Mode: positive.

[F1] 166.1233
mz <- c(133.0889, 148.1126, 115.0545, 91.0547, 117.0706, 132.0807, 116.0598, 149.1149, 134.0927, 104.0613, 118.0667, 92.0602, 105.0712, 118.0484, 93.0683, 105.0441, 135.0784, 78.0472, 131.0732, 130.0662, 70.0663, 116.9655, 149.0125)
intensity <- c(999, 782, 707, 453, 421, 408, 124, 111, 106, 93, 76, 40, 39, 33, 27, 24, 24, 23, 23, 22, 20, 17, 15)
Ion formula C10H16NO+; adduct and structure open. Estimated probability 1.00. RT 1.0 min.
Peaks: 148.1126 = C10H14N+ (H2O lost) | 132.0807 = C9H10N+ (CH6O lost) | 118.0667 = C8H8N+ (C2H8O lost) | 117.0706 = C9H9+ (CH7NO lost) | 91.0547 = C7H7+ (C3H9NO lost)

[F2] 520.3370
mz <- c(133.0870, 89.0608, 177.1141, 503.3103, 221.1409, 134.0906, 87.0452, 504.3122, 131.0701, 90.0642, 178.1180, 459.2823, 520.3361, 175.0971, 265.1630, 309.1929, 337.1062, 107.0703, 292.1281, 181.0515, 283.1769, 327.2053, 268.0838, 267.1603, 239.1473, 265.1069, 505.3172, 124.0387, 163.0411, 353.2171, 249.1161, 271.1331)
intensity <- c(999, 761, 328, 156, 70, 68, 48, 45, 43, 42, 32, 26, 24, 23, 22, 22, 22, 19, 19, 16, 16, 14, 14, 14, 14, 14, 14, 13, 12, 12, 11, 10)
Level 2: undecaethylene glycol | C22H46O12 | [M+NH4]+ | OCCOCCOCCOCCOCCOCCOCCOCCOCCOCCOCCO. RT 3.2 min.
Peaks: 520.3361 = precursor | 503.3103 = C22H47O12+ (NH3 lost) | 271.1331 = C17H19O3+ | 221.1409 = C10H21O5+ (piece *CCOCCOCCOCCOCCO) | 177.1141 = C8H17O4+ (piece *CCOCCOCCOCCO) | 175.0971 = C8H15O4+ | 133.0870 = C6H13O3+ (piece *CCOCCOCCO) | 131.0701 = C6H11O3+ | 89.0608 = C4H9O2+ (piece *CCOCCO) | 87.0452 = C4H7O2+

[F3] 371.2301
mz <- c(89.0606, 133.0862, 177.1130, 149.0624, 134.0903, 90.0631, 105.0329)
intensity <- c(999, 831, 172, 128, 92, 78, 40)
C16H34O9, seen as [M+H]+; assigned to Octaethylene glycol, OCCOCCOCCOCCOCCOCCOCCOCCO. Estimated probability 0.90. RT 2.8 min.
Structure candidates for C16H34O9 [M+H]+, most likely first: 90% Octaethylene glycol, OCCOCCOCCOCCOCCOCCOCCOCCO | 10% other
Peaks: 177.1130 = C8H17O4+ (piece *CCOCCOCCOCCO) | 149.0624 = C9H9O2+ | 133.0862 = C6H13O3+ (piece *CCOCCOCCO) | 89.0606 = C4H9O2+ (piece *CCOCCO)

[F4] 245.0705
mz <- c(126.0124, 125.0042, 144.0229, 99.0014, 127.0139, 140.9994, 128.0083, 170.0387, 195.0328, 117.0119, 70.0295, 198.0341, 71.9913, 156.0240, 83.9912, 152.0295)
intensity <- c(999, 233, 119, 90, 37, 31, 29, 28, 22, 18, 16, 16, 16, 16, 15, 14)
Likely formula C8H12N4O3S ([M+H]+, ion C8H13N4O3S+). Estimated probability 0.95. RT 0.4 min.
Structure candidates for C8H12N4O3S [M+H]+, most likely first: 27% CON=C(C(=O)NCCO)c1csc(N)n1 | 73% other
Peaks: 144.0229 = C4H6N3OS+ | 126.0124 = C4H4N3S+ | 99.0014 = C3H3N2S+

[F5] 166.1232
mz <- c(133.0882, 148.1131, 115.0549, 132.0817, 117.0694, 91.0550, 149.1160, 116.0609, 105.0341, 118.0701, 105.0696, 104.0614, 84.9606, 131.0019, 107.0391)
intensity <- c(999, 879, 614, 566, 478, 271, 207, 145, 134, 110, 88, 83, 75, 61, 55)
Ion formula C10H16NO+; adduct and structure open. Class: Benzene and substituted derivatives. Estimated probability 1.00. RT 1.0 min.
Peaks: 148.1131 = C10H14N+ (H2O lost) | 132.0817 = C9H10N+ (CH6O lost) | 117.0694 = C9H9+ (CH7NO lost) | 105.0696 = C8H9+ (C2H7NO lost) | 91.0550 = C7H7+ (C3H9NO lost)

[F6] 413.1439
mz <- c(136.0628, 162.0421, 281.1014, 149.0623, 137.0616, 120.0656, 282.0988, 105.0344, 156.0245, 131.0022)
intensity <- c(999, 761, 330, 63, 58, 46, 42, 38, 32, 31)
Putatively N6-Threonylcarbamoyladenosine (C15H20N6O8, [M+H]+): CC(O)C(NC(=O)Nc1ncnc2c1ncn2C1OC(CO)C(O)C1O)C(=O)O. RT 2.2 min.
Peaks: 281.1014 = C10H13N6O4+ (piece *n1cnc2c(NC(=O)NC(C(=O)O)C(C)O)ncnc21) | 137.0616 = C8H9O2+ | 120.0656 = C4H10NO3+ (piece *NC(C(=O)O)C(C)O)

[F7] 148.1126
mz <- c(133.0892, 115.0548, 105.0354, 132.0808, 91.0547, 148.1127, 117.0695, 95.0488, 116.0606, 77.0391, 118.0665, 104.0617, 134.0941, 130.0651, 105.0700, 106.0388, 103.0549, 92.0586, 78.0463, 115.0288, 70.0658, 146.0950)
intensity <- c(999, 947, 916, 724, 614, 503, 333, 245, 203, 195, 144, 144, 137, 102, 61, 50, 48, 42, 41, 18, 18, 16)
C10H15NO, seen as [M+H-H2O]+; assigned to Ephedrine, CNC(C)C(O)c1ccccc1. Estimated probability 0.93. RT 0.9 min.
Structure candidates for C10H15NO [M+H-H2O]+, most likely first: 93% Ephedrine, CNC(C)C(O)c1ccccc1 | 7% other
Peaks: 148.1127 = precursor | 132.0808 = C9H10N+ (CH4 lost) | 118.0665 = C8H8N+ (C2H6 lost) | 117.0695 = C9H9+ (CH5N lost) | 105.0700 = C8H9+ (C2H5N lost) | 103.0549 = C8H7+ (C2H7N lost) | 91.0547 = C7H7+ benzyl/tropylium | 77.0391 = C6H5+ phenyl

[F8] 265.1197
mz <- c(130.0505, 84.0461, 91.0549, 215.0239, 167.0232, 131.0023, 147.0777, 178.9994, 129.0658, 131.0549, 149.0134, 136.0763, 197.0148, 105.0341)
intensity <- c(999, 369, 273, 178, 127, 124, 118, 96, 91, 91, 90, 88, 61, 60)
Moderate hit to Phenylacetylglutamine, c1cccc(CC(=O)NC(CCC(N)=O)C(=O)O)c1; C13H16N2O4 as [M+H]+. The formula is firmer than the structure. RT 1.8 min.
Peaks: 147.0777 = C5H11N2O3+ | 136.0763 = C8H10NO+ | 130.0505 = C5H8NO3+ | 129.0658 = C5H9N2O2+ | 91.0549 = C7H7+ | 84.0461 = C4H6NO+

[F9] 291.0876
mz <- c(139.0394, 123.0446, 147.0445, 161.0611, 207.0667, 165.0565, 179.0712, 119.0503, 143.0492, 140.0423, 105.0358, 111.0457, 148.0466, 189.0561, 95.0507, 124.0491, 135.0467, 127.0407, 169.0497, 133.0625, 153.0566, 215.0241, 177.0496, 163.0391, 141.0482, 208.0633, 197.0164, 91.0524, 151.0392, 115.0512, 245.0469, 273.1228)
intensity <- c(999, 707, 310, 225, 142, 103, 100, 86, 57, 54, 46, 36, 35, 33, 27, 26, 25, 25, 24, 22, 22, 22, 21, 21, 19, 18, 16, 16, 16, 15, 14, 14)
Level 2: epicatechin | C15H14O6 | [M+H]+ | Oc1cc(O)c2c(c1)OC(c1ccc(O)c(O)c1)C(O)C2 Alternative with the same formula: 3`,4,4`,5,7-Pentahydroxyflavan (Oc1cc(O)c2c(c1)OC(c1ccc(O)c(O)c1)CC2O). RT 1.6 min.
Peaks: 207.0667 = C11H11O4+ (C4H4O2 lost) | 189.0561 = C11H9O3+ | 179.0712 = C10H11O3+ | 165.0565 = C9H9O3+ | 163.0391 = C9H7O3+ | 161.0611 = C10H9O2+ | 153.0566 = C8H9O3+ | 151.0392 = C8H7O3+ | 147.0445 = C9H7O2+ | 143.0492 = C10H7O+ | 139.0394 = C7H7O3+ | 127.0407 = C6H7O3+ | 123.0446 = C7H7O2+ | 119.0503 = C8H7O+ | 111.0457 = C6H7O2+

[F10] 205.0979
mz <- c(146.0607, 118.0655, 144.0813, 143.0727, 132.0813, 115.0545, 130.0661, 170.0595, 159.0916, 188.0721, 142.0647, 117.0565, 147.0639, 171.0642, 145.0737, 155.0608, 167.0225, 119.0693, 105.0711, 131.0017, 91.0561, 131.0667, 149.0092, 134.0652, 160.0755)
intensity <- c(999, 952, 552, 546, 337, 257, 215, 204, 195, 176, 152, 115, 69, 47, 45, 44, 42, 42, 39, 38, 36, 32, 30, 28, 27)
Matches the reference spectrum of Tryptophan. Formula C11H12N2O2, ion [M+H]+, structure NC(Cc1c[nH]c2ccccc12)C(=O)O. RT 0.9 min.
Peaks: 188.0721 = C11H10NO2+ (NH3 lost) | 170.0595 = C11H8NO+ (H2O + NH3 lost) | 159.0916 = C10H11N2+ tryptophan immonium | 146.0607 = C9H8NO+ (C2H5NO lost) | 144.0813 = C10H10N+ (CH3NO2 lost) | 142.0647 = C10H8N+ (CH5NO2 lost) | 132.0813 = C9H10N+ (piece *Cc1c[nH]c2ccccc12) | 130.0661 = C9H8N+ indolylmethyl (quinolinium) | 118.0655 = C8H8N+ (piece *c1c[nH]c2ccccc12) | 115.0545 = C9H7+ (C2H6N2O2 lost) | 91.0561 = C7H7+

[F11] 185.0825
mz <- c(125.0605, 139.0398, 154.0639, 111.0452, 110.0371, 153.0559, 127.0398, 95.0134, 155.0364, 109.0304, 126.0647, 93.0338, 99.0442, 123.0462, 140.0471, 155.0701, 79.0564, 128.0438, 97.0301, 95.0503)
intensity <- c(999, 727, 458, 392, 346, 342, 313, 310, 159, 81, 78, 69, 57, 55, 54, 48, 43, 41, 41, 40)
Ion formula C9H13O4+; adduct and structure open. May be an in-source fragment. Estimated probability 1.00. RT 2.5 min.
Peaks: 155.0364 = C7H7O4+ (C2H6 lost) | 153.0559 = C8H9O3+ (CH4O lost) | 139.0398 = C7H7O3+ (C2H6O lost) | 127.0398 = C6H7O3+ (C3H6O lost) | 125.0605 = C7H9O2+ (C2H4O2 lost) | 123.0462 = C7H7O2+ (C2H6O2 lost) | 111.0452 = C6H7O2+ (C3H6O2 lost) | 109.0304 = C6H5O2+ (C3H8O2 lost) | 99.0442 = C5H7O2+ (C4H6O2 lost) | 97.0301 = C5H5O2+ (C4H8O2 lost) | 95.0503 = C6H7O+ (C3H6O3 lost) | 95.0134 = C5H3O2+ (C4H10O2 lost) | 93.0338 = C6H5O+ (C3H8O3 lost) | 79.0564 = C6H7+

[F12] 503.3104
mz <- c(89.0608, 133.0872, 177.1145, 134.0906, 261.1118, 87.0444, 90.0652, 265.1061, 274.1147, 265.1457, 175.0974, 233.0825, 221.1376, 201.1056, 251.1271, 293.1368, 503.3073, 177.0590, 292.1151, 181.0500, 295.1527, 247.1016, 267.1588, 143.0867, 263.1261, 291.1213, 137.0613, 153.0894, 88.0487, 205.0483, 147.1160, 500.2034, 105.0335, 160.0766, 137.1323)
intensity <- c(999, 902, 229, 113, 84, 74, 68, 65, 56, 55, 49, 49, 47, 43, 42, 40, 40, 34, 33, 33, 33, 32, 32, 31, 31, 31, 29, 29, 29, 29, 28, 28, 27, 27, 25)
Tentative: undecaethylene glycol (C22H46O12, [M+H]+), OCCOCCOCCOCCOCCOCCOCCOCCOCCOCCOCCO, or a close isomer. RT 3.2 min.
Peaks: 503.3073 = precursor | 221.1376 = C10H21O5+ | 177.1145 = C8H17O4+ | 175.0974 = C8H15O4+ | 133.0872 = C6H13O3+ | 89.0608 = C4H9O2+ | 87.0444 = C4H7O2+

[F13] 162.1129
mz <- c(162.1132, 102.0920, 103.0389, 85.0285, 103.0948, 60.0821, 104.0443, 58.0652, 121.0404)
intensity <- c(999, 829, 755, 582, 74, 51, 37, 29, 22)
Ion formula C7H16NO3+; adduct and structure open. Estimated probability 1.00. RT 0.3 min.
Peaks: 162.1132 = precursor | 103.0389 = C4H7O3+ (C3H9N lost) | 102.0920 = C5H12NO+ (C2H4O2 lost) | 85.0285 = C4H5O2+ (C3H11NO lost) | 60.0821 = C3H10N+

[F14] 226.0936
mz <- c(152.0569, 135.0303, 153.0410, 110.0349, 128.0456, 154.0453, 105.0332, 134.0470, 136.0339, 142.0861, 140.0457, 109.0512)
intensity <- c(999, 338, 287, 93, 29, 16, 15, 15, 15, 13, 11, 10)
Putatively Acyclovir (C8H11N5O3, [M+H]+): Nc1nc2c(ncn2COCCO)c(=O)[nH]1. RT 0.4 min.
Peaks: 153.0410 = C5H5N4O2+ (C3H7NO lost) | 152.0569 = C5H6N5O+ protonated guanine | 135.0303 = C5H3N4O+ (C3H9NO2 lost) | 134.0470 = C5H4N5+ (C3H8O3 lost) | 128.0456 = C4H6N3O2+ (C4H6N2O lost) | 110.0349 = C4H4N3O+ | 109.0512 = C4H5N4+

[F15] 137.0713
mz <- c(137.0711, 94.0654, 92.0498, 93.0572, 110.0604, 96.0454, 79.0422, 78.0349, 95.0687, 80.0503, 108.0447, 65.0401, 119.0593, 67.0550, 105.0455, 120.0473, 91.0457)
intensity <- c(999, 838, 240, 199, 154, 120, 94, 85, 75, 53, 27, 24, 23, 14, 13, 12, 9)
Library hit: 1-Methylnicotinamide; C7H9N2O; [M]+; C[n+]1cccc(C(N)=O)c1. RT 0.2 min.
Peaks: 137.0711 = precursor | 119.0593 = C7H7N2+ (H2O lost) | 110.0604 = C6H8NO+ (HCN lost) | 108.0447 = C6H6NO+ (CH3N lost) | 96.0454 = C5H6NO+ (C2H3N lost) | 94.0654 = C6H8N+ (HNCO lost) | 92.0498 = C6H6N+ (CH3NO lost) | 80.0503 = C5H6N+ (C2H3NO lost) | 78.0349 = C5H4N+ (C2H5NO lost) | 67.0550 = C5H7+ (C2H2N2O lost) | 65.0401 = C5H5+ (C2H4N2O lost)

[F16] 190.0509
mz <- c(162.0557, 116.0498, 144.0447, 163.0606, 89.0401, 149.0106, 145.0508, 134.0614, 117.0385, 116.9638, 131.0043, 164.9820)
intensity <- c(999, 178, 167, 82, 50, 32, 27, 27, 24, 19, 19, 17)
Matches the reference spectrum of Kynurenic acid. Formula C10H7NO3, ion [M+H]+, structure O=C(O)c1cc(=O)c2ccccc2[nH]1. The spectrum does not separate it from 1-oxo-1,2-dihydroisoquinoline-3-carboxylic acid (O=C(O)c1cc2ccccc2c(=O)[nH]1). RT 1.3 min.
Peaks: 162.0557 = C9H8NO2+ (CO lost) | 144.0447 = C9H6NO+ (CH2O2 lost) | 134.0614 = C8H8NO+ (C2O2 lost) | 116.0498 = C8H6N+ (C2H2O3 lost) | 89.0401 = C7H5+

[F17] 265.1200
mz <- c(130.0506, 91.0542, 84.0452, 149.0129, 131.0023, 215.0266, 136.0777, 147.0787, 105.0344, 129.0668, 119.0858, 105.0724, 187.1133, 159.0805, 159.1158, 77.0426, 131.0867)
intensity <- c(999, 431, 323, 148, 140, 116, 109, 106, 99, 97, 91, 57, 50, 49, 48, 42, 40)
Level 3: C13H16N2O4 | [M+H]+ | Phenylacetylglutamine or isomer | NC(=O)CCC(NC(=O)Cc1ccccc1)C(=O)O. RT 1.9 min.
Peaks: 147.0787 = C5H11N2O3+ | 136.0777 = C8H10NO+ | 130.0506 = C5H8NO3+ | 129.0668 = C5H9N2O2+ | 91.0542 = C7H7+ | 84.0452 = C4H6NO+

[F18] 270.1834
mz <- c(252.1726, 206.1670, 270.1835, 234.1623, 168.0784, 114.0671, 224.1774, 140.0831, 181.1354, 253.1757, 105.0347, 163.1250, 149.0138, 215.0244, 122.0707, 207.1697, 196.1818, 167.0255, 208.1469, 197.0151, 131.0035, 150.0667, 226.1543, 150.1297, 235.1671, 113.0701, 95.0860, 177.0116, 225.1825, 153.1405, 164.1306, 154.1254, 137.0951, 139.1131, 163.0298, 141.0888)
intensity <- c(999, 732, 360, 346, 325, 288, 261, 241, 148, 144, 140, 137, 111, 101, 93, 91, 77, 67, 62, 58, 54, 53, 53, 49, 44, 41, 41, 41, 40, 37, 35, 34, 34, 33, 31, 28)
Likely formula C13H23N3O3 ([M+H]+, ion C13H24N3O3+). Estimated probability 0.94. RT 2.8 min.
Peaks: 270.1835 = precursor | 252.1726 = C13H22N3O2+ (H2O lost) | 234.1623 = C13H20N3O+ (2 H2O lost) | 226.1543 = C11H20N3O2+ (C2H4O lost) | 224.1774 = C12H22N3O+ (CH2O2 lost) | 206.1670 = C12H20N3+ (CH2O2 + H2O lost) | 196.1818 = C11H22N3+ (C2H2O3 lost) | 181.1354 = C10H17N2O+ (C3H7NO2 lost) | 168.0784 = C7H10N3O2+ | 163.1250 = C10H15N2+ | 150.1297 = C10H16N+ | 140.0831 = C6H10N3O+ | 122.0707 = C6H8N3+ | 114.0671 = C4H8N3O+ | 113.0701 = C5H9N2O+ | 105.0347 = C7H5O+ | 95.0860 = C7H11+

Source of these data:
Organism or sample type: Homo sapiens
Mass spectrometer: maXis
Preparation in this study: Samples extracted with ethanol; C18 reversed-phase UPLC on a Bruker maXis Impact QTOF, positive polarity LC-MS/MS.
Material: feces
Clinical group: healthy late preterm infant
Method: C18 RP-UPLC maXis Impact positive mode
Repository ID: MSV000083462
